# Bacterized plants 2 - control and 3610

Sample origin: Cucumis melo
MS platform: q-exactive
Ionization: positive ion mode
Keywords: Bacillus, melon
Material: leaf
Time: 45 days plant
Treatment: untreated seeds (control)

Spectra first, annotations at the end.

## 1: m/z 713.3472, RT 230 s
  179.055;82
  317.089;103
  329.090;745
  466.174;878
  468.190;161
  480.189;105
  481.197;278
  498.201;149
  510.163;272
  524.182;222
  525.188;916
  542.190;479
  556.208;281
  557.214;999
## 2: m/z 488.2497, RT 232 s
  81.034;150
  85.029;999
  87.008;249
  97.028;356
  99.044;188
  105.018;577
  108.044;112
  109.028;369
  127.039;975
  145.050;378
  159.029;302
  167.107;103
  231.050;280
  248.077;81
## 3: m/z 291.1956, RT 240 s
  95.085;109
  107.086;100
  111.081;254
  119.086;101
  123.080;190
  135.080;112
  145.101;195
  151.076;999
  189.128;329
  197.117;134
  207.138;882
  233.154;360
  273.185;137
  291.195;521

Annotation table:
1 (713.3472): Unknown.
2 (488.2497): Ion C23H38NO10+, likely [M+NH4]+ of C23H34O10; structure open. (p = 0.90).
Fragment ions: m/z 81.034 C5H5O+; m/z 85.029 C4H5O2+; m/z 87.008 C3H3O3+; m/z 97.028 C5H5O2+; m/z 99.044 C5H7O2+; m/z 105.018 C3H5O4+; m/z 109.028 C6H5O2+; m/z 127.039 C6H7O3+; m/z 145.050 C6H9O4+; m/z 159.029 C6H7O5+; m/z 167.107 C10H15O2+; m/z 231.050 C9H11O7+; m/z 248.077 C9H14NO7+
Possible structures for C23H34O10 [M+NH4]+ (probability): CC(C)(C)c1cc(OC2OC(COC(=O)CC(=O)O)C(O)C(O)C2O)cc(C(C)(C)C)c1O (in silico), p=10%; something else, p=90%
3 (291.1956): Composition C18H27O3+; not identified further.
Fragment ions: m/z 95.085 C7H11+; m/z 107.086 C8H11+; m/z 111.081 C7H11O+; m/z 119.086 C9H11+; m/z 123.080 C8H11O+; m/z 135.080 C9H11O+; m/z 145.101 C11H13+; m/z 151.076 C9H11O2+; m/z 189.128 C13H17O+; m/z 197.117 C11H17O3+; m/z 207.138 C13H19O2+; m/z 233.154 C15H21O2+; m/z 273.185 C18H25O2+; m/z 291.195 precursor
